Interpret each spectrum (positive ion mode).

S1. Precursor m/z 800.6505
164.839 = 10; 184.072 = 100 "C5H15NO4P+"; 185.073 = 13; 186.082 = 10; 195.006 = 9 "C5H8O6P+"; 198.023 = 10; 227.980 = 9; 394.216 = 9; 660.585 = 10; 800.654 = 11 "C46H91NO7P+ precursor"
Interpretation: [M+H]+ of PC O-38:2, C46H90NO7P (rule-based lipid annotation). Sum composition; the individual chains are not resolved. Retention 442 s.

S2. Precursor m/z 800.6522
161.020 = 8 "C2H10O6P+"; 177.114 = 10; 184.072 = 100 "C9H12O4+•"; 185.072 = 15; 195.003 = 26; 226.947 = 10; 489.010 = 8; 737.544 = 9; 738.562 = 9; 800.658 = 11 "C46H91NO7P+ precursor"
Interpretation: [M+H]+ of PC O-38:2, C46H90NO7P (rule-based lipid annotation). Retention 560 s.

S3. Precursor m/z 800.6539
177.116 = 9; 178.898 = 9; 184.072 = 100 "C5H15NO4P+"; 185.080 = 15 "C9H13O4+"; 197.000 = 8 "C8H6O4P+"; 288.919 = 9; 334.963 = 11; 499.888 = 9; 535.401 = 9; 606.553 = 8
Interpretation: Lipid: PC O-38:2 (C46H90NO7P, [M+H]+). Retention 459 s.

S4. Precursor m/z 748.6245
97.104 = 11; 164.931 = 11; 168.039 = 11; 173.021 = 11 "C3H10O6P+"; 177.119 = 12; 184.072 = 100 "C5H15NO4P+"; 186.076 = 10; 294.010 = 12; 342.055 = 12; 693.654 = 10
Interpretation: ether phosphatidylcholine; PC O-34:0; C42H86NO7P; [M+H]+. Retention 439 s.

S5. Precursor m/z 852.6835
83.088 = 13; 125.000 = 14 "C2H6O4P+"; 146.996 = 12; 184.072 = 100 "C5H15NO4P+"; 185.083 = 14 "C12H11NO+•"; 613.910 = 12; 790.583 = 15; 796.611 = 20; 808.016 = 12; 850.690 = 13
Interpretation: [M+H]+ of PC O-42:4, C50H94NO7P (rule-based lipid annotation). Retention 475 s.

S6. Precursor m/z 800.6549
137.131 = 14 "C10H17+"; 177.113 = 14; 184.074 = 100 "C5H15NO4P+"; 195.007 = 31; 209.017 = 12; 284.294 = 12 "C18H38NO+"; 293.165 = 12; 466.890 = 14; 627.523 = 13; 800.657 = 13 "C46H91NO7P+ precursor"
Interpretation: ether phosphatidylcholine; PC O-38:2; C46H90NO7P; [M+H]+. Retention 434 s.

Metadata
Species: Homo sapiens
Acquired on: maXis
Method: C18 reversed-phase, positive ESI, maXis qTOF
Material: mouth rinse
Study: Cross Sectional CF Sputum Samples
